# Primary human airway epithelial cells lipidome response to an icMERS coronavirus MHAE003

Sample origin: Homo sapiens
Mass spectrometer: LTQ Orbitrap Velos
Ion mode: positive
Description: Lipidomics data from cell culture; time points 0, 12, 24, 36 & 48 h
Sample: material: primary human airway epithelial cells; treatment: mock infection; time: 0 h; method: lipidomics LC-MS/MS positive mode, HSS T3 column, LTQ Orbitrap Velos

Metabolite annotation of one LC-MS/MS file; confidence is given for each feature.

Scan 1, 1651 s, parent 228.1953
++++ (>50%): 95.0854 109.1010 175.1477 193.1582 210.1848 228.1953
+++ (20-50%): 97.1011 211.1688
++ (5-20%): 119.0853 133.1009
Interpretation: Ion formula C13H26NO2+; adduct and structure open. Confidence 1.00.
Assigned peaks: m/z 95.0854 C7H11+; m/z 97.1011 C7H13+; m/z 109.1010 C8H13+; m/z 119.0853 C9H11+; m/z 133.1009 C10H13+ (loss of C3H13NO2); m/z 175.1477 C13H19+ (loss of 2 H2O + NH3); m/z 193.1582 C13H21O+ (loss of H2O + NH3); m/z 210.1848 C13H24NO+ (loss of H2O); m/z 211.1688 C13H23O2+ (loss of NH3); m/z 228.1953 C13H26NO2+ (precursor)

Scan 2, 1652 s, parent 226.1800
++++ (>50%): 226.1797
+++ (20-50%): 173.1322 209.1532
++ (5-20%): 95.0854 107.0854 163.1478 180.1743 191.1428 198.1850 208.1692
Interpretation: Ion formula C13H24NO2+; adduct and structure open. Confidence 1.00.
Assigned peaks: m/z 95.0854 C7H11+; m/z 107.0854 C8H11+; m/z 163.1478 C12H19+ (loss of CH5NO2); m/z 173.1322 C13H17+ (loss of 2 H2O + NH3); m/z 180.1743 C12H22N+ (loss of CH2O2); m/z 191.1428 C13H19O+ (loss of H2O + NH3); m/z 198.1850 C12H24NO+ (loss of CO); m/z 208.1692 C13H22NO+ (loss of H2O); m/z 209.1532 C13H21O2+ (loss of NH3); m/z 226.1797 C13H24NO2+ (precursor)

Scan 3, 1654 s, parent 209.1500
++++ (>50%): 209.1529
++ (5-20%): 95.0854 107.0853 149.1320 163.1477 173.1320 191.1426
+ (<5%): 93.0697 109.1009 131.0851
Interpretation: Ion formula C13H21O2+; adduct and structure open. Confidence 0.92.
Assigned peaks: m/z 93.0697 C7H9+; m/z 95.0854 C7H11+; m/z 107.0853 C8H11+; m/z 109.1009 C8H13+; m/z 131.0851 C10H11+ (loss of C3H10O2); m/z 149.1320 C11H17+ (loss of C2H4O2); m/z 163.1477 C12H19+ (loss of CH2O2); m/z 173.1320 C13H17+ (loss of 2 H2O); m/z 191.1426 C13H19O+ (loss of H2O); m/z 209.1529 C13H21O2+ (precursor)

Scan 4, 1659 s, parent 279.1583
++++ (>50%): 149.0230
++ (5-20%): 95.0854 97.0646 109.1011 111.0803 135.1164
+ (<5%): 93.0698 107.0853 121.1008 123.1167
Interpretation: Ion C16H23O4+, likely [M+H]+ of C16H22O4; structure open. Confidence 0.99.
Structure candidates for C16H22O4 [M+H]+, most likely first: Dibutyl phthalate, CCCCOC(=O)c1ccccc1C(=O)OCCCC 0.15; Diisobutyl phthalate, CC(C)COC(=O)c1ccccc1C(=O)OCC(C)C 0.09; MEHP, CCCCC(CC)COC(=O)c1ccccc1C(=O)O 0.05; something else 0.71
Assigned peaks: m/z 93.0698 C7H9+; m/z 95.0854 C7H11+; m/z 97.0646 C6H9O+; m/z 107.0853 C8H11+; m/z 109.1011 C8H13+; m/z 111.0803 C7H11O+; m/z 121.1008 C9H13+; m/z 123.1167 C9H15+; m/z 135.1164 C10H15+; m/z 149.0230 C8H5O3+

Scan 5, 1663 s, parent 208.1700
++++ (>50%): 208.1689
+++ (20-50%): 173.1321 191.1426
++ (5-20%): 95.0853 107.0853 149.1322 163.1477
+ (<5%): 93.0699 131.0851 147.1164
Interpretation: Ion formula C13H22NO+; adduct and structure open. Confidence 0.99.
Assigned peaks: m/z 93.0699 C7H9+; m/z 95.0853 C7H11+; m/z 107.0853 C8H11+; m/z 131.0851 C10H11+ (loss of C3H11NO); m/z 147.1164 C11H15+ (loss of C2H7NO); m/z 149.1322 C11H17+ (loss of C2H5NO); m/z 163.1477 C12H19+ (loss of CH3NO); m/z 173.1321 C13H17+ (loss of H2O + NH3); m/z 191.1426 C13H19O+ (loss of NH3); m/z 208.1689 C13H22NO+ (precursor)

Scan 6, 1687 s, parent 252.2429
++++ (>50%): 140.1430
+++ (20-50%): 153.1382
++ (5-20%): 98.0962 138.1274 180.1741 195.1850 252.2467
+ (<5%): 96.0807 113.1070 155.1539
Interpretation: Ion C15H30N3+, likely [M+H]+ of C15H29N3; structure open. Confidence 0.98.
Assigned peaks: m/z 98.0962 C6H12N+; m/z 138.1274 C9H16N+; m/z 140.1430 C9H18N+; m/z 153.1382 C9H17N2+ (loss of C6H13N); m/z 180.1741 C12H22N+ (loss of C3H8N2); m/z 195.1850 C12H23N2+ (loss of C3H7N)

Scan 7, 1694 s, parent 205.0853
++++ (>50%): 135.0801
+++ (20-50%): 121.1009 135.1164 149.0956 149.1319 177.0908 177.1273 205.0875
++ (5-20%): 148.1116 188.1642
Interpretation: Ion formula C12H13O3+; adduct and structure open. Confidence 0.94.
Assigned peaks: m/z 121.1009 C9H13+ (loss of C3O3); m/z 135.0801 C9H11O+ (loss of C3H2O2); m/z 149.0956 C10H13O+ (loss of C2O2); m/z 177.0908 C11H13O2+ (loss of CO); m/z 205.0875 C12H13O3+ (precursor)

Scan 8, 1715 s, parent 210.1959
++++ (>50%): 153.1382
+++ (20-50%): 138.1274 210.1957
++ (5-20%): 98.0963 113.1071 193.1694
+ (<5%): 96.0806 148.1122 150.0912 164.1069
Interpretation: Ion C12H24N3+, likely [M+H]+ of C12H23N3; structure open. Confidence 0.85.
Assigned peaks: m/z 96.0806 C6H10N+; m/z 98.0963 C6H12N+; m/z 113.1071 C6H13N2+ (loss of C6H11N); m/z 138.1274 C9H16N+ (loss of C3H8N2); m/z 153.1382 C9H17N2+ (loss of C3H7N); m/z 193.1694 C12H21N2+ (loss of NH3); m/z 210.1957 C12H24N3+ (precursor)

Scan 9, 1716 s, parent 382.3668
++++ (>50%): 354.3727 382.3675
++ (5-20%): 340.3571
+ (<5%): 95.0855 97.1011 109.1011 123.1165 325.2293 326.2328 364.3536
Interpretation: Ion formula C24H48NO2+; adduct and structure open. Confidence 0.99.
Assigned peaks: m/z 340.3571 C22H46NO+ (loss of C2H2O); m/z 354.3727 C23H48NO+ (loss of CO); m/z 382.3675 C24H48NO2+ (precursor)

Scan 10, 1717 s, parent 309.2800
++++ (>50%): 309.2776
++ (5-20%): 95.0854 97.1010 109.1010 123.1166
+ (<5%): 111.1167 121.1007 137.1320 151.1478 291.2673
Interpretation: Ion formula C20H37O2+; adduct and structure open. Confidence 1.00.
Assigned peaks: m/z 95.0854 C7H11+; m/z 97.1010 C7H13+; m/z 109.1010 C8H13+; m/z 111.1167 C8H15+; m/z 121.1007 C9H13+; m/z 123.1166 C9H15+; m/z 137.1320 C10H17+; m/z 151.1478 C11H19+; m/z 291.2673 C20H35O+ (loss of H2O); m/z 309.2776 C20H37O2+ (precursor)

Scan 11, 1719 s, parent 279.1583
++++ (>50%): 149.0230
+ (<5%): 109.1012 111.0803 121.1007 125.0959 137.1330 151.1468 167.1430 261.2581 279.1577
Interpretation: Level 3: C16H22O4 | [M+H]+ | Dibutyl phthalate or isomer | CCCCOC(=O)c1ccccc1C(=O)OCCCC.
Assigned peaks: m/z 109.1012 C8H13+; m/z 121.1007 C9H13+; m/z 125.0959 C8H13O+; m/z 137.1330 C10H17+; m/z 149.0230 C8H5O3+; m/z 279.1577 C16H23O4+ (precursor)

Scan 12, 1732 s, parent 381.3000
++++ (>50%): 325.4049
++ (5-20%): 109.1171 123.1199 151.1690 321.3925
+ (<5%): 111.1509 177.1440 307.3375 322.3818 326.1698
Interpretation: No annotation.

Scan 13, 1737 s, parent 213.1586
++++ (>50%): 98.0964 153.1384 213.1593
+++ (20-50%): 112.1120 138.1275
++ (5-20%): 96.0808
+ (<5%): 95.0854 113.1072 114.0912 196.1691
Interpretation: Ion C11H21N2O2+, likely [M+H]+ of C11H20N2O2; structure open. Confidence 0.90.
Assigned peaks: m/z 96.0808 C6H10N+; m/z 98.0964 C6H12N+; m/z 112.1120 C7H14N+; m/z 138.1275 C9H16N+ (loss of C2H5NO2); m/z 153.1384 C9H17N2+ (loss of C2H4O2); m/z 213.1593 C11H21N2O2+ (precursor)

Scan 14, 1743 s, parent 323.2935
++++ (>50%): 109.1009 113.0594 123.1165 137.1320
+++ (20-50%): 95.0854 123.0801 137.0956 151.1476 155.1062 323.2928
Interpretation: Ion C21H39O2+, likely [M+H]+ of C21H38O2; structure open. Confidence 0.81.
Structure candidates for C21H38O2 [M+H]+, most likely first: 3-Hexadecyl-5-methylfuran-2(5H)-one, CCCCCCCCCCCCCCCCC1=CC(C)OC1=O 0.16; something else 0.84
Assigned peaks: m/z 95.0854 C7H11+; m/z 109.1009 C8H13+; m/z 113.0594 C6H9O2+; m/z 123.0801 C8H11O+; m/z 123.1165 C9H15+; m/z 137.0956 C9H13O+; m/z 137.1320 C10H17+; m/z 151.1476 C11H19+; m/z 155.1062 C9H15O2+; m/z 323.2928 C21H39O2+ (precursor)

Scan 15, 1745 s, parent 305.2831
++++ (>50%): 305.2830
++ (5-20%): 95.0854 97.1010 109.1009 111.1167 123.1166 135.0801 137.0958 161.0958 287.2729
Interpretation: Ion formula C21H37O+; adduct and structure open. Confidence 0.97.
Assigned peaks: m/z 95.0854 C7H11+; m/z 97.1010 C7H13+; m/z 109.1009 C8H13+; m/z 111.1167 C8H15+; m/z 123.1166 C9H15+; m/z 135.0801 C9H11O+; m/z 137.0958 C9H13O+; m/z 287.2729 C21H35+ (loss of H2O); m/z 305.2830 C21H37O+ (precursor)

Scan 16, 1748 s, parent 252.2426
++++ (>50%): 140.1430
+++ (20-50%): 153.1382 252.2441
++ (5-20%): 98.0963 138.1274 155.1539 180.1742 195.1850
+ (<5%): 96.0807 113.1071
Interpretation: Ion C15H30N3+, likely [M+H]+ of C15H29N3; structure open. Confidence 0.98.
Assigned peaks: m/z 98.0963 C6H12N+; m/z 138.1274 C9H16N+; m/z 140.1430 C9H18N+; m/z 153.1382 C9H17N2+ (loss of C6H13N); m/z 155.1539 C9H19N2+ (loss of C6H11N); m/z 180.1742 C12H22N+ (loss of C3H8N2); m/z 195.1850 C12H23N2+ (loss of C3H7N); m/z 252.2441 C15H30N3+ (precursor)

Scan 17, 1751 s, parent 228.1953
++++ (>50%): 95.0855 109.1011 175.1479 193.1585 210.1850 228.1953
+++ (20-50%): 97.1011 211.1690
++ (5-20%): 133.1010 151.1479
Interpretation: Ion formula C13H26NO2+; adduct and structure open. Likely class: Fatty Acyls. Confidence 1.00.
Assigned peaks: m/z 95.0855 C7H11+; m/z 97.1011 C7H13+; m/z 109.1011 C8H13+; m/z 133.1010 C10H13+ (loss of C3H13NO2); m/z 151.1479 C11H19+ (loss of C2H7NO2); m/z 175.1479 C13H19+ (loss of 2 H2O + NH3); m/z 193.1585 C13H21O+ (loss of H2O + NH3); m/z 210.1850 C13H24NO+ (loss of H2O); m/z 211.1690 C13H23O2+ (loss of NH3); m/z 228.1953 C13H26NO2+ (precursor)

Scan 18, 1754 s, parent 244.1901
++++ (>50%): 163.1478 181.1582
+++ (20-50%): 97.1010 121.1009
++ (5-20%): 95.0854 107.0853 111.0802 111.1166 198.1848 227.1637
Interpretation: Ion formula C13H26NO3+; adduct and structure open. Confidence 1.00.
Assigned peaks: m/z 95.0854 C7H11+; m/z 97.1010 C7H13+; m/z 107.0853 C8H11+; m/z 111.0802 C7H11O+; m/z 111.1166 C8H15+; m/z 121.1009 C9H13+; m/z 163.1478 C12H19+ (loss of CH7NO3); m/z 181.1582 C12H21O+ (loss of CH5NO2); m/z 198.1848 C12H24NO+ (loss of CH2O2); m/z 227.1637 C13H23O3+ (loss of NH3)

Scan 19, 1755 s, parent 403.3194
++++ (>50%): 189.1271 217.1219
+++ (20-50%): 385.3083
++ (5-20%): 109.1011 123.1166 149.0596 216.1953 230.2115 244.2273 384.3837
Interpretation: Tentative composition C26H43O3+. Confidence 0.81.
Assigned peaks: m/z 109.1011 C8H13+; m/z 123.1166 C9H15+; m/z 149.0596 C9H9O2+; m/z 189.1271 C13H17O+; m/z 217.1219 C14H17O2+; m/z 385.3083 C26H41O2+ (loss of H2O)

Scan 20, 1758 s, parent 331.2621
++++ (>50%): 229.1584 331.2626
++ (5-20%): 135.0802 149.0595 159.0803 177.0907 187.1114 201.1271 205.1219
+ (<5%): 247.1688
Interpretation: Ion formula C22H35O2+; adduct and structure open. Confidence 0.98.
Assigned peaks: m/z 135.0802 C9H11O+; m/z 149.0595 C9H9O2+; m/z 159.0803 C11H11O+; m/z 177.0907 C11H13O2+; m/z 187.1114 C13H15O+; m/z 201.1271 C14H17O+; m/z 205.1219 C13H17O2+; m/z 229.1584 C16H21O+; m/z 247.1688 C16H23O2+ (loss of C6H12); m/z 331.2626 C22H35O2+ (precursor)

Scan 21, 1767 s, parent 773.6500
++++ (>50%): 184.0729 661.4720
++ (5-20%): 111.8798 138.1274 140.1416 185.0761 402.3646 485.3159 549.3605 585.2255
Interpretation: SM 39:1;O2, C44H89N2O6P, [M+H]+; sphingomyelin by its class-specific fragments.
Assigned peaks: m/z 138.1274 C9H16N+; m/z 184.0729 C5H15NO4P+

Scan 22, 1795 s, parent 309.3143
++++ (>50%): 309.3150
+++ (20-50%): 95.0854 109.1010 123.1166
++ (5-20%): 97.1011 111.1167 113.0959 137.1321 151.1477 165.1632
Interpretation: Ion formula C21H41O+; adduct and structure open. Confidence 1.00.
Assigned peaks: m/z 95.0854 C7H11+; m/z 97.1011 C7H13+; m/z 109.1010 C8H13+; m/z 111.1167 C8H15+; m/z 113.0959 C7H13O+; m/z 123.1166 C9H15+; m/z 137.1321 C10H17+; m/z 151.1477 C11H19+; m/z 165.1632 C12H21+; m/z 309.3150 C21H41O+ (precursor)

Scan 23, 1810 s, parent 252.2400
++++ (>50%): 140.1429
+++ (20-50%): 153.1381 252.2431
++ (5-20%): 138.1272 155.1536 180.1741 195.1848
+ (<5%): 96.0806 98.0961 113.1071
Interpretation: Ion C15H30N3+, likely [M+H]+ of C15H29N3; structure open. Confidence 0.98.
Assigned peaks: m/z 98.0961 C6H12N+; m/z 138.1272 C9H16N+; m/z 140.1429 C9H18N+; m/z 153.1381 C9H17N2+ (loss of C6H13N); m/z 155.1536 C9H19N2+ (loss of C6H11N); m/z 180.1741 C12H22N+ (loss of C3H8N2); m/z 195.1848 C12H23N2+ (loss of C3H7N); m/z 252.2431 C15H30N3+ (precursor)

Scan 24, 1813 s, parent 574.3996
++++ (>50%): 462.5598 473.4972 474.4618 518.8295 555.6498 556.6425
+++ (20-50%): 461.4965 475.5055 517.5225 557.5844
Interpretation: No annotation.

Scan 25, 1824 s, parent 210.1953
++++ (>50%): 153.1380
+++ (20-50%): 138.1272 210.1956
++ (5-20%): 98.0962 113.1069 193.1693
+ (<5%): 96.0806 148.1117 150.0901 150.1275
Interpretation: Ion C12H24N3+, likely [M+H]+ of C12H23N3; structure open. Confidence 0.85.
Assigned peaks: m/z 98.0962 C6H12N+; m/z 113.1069 C6H13N2+ (loss of C6H11N); m/z 138.1272 C9H16N+ (loss of C3H8N2); m/z 153.1380 C9H17N2+ (loss of C3H7N); m/z 193.1693 C12H21N2+ (loss of NH3); m/z 210.1956 C12H24N3+ (precursor)

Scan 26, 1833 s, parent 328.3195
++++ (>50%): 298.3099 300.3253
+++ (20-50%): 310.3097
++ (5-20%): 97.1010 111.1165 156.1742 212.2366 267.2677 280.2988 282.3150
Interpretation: Ion formula C20H42NO2+; adduct and structure open. Confidence 1.00.
Structure candidates for C20H41NO2 [M+H]+, most likely first: NAE 18:0, CCCCCCCCCCCCCCCCCC(=O)NCCO 0.06; N,N-Dimethylsphingosine, CCCCCCCCCCCCCC=CC(O)C(CO)N(C)C 0.05; 6-(tetradecylamino)hexanoic acid, CCCCCCCCCCCCCCNCCCCCC(=O)O 0.03; something else 0.86
Assigned peaks: m/z 97.1010 C7H13+; m/z 111.1165 C8H15+; m/z 156.1742 C10H22N+; m/z 212.2366 C14H30N+; m/z 267.2677 C18H35O+ (loss of C2H7NO); m/z 280.2988 C19H38N+ (loss of CH4O2); m/z 282.3150 C19H40N+ (loss of CH2O2); m/z 298.3099 C19H40NO+ (loss of CH2O); m/z 300.3253 C19H42NO+ (loss of CO); m/z 310.3097 C20H40NO+ (loss of H2O)

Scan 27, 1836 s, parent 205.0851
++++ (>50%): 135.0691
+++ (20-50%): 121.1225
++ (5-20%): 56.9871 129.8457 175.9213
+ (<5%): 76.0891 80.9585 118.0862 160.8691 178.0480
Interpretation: No confident match or formula.

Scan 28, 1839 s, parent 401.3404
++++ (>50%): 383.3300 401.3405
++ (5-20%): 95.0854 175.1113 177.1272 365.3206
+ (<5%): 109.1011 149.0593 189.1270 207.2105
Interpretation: Ion formula C27H45O2+; adduct and structure open. Confidence 1.00.
Assigned peaks: m/z 95.0854 C7H11+; m/z 109.1011 C8H13+; m/z 175.1113 C12H15O+; m/z 177.1272 C12H17O+; m/z 365.3206 C27H41+ (loss of 2 H2O); m/z 383.3300 C27H43O+ (loss of H2O); m/z 401.3405 C27H45O2+ (precursor)

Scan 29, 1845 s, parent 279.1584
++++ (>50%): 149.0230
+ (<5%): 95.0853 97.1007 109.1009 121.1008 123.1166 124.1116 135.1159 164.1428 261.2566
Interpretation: C16H22O4, [M+H]+: Dibutyl phthalate or an isomer (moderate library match). CCCCOC(=O)c1ccccc1C(=O)OCCCC.
Assigned peaks: m/z 95.0853 C7H11+; m/z 109.1009 C8H13+; m/z 121.1008 C9H13+; m/z 123.1166 C9H15+; m/z 135.1159 C10H15+; m/z 149.0230 C8H5O3+

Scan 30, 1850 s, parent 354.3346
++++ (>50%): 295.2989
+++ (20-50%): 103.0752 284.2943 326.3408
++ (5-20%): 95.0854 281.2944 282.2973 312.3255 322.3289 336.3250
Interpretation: Ion formula C22H44NO2+; adduct and structure open. Confidence 0.99.
Assigned peaks: m/z 95.0854 C7H11+; m/z 103.0752 C5H11O2+; m/z 284.2943 C18H38NO+ (loss of C4H6O); m/z 295.2989 C20H39O+ (loss of C2H5NO); m/z 312.3255 C20H42NO+ (loss of C2H2O); m/z 326.3408 C21H44NO+ (loss of CO); m/z 336.3250 C22H42NO+ (loss of H2O)
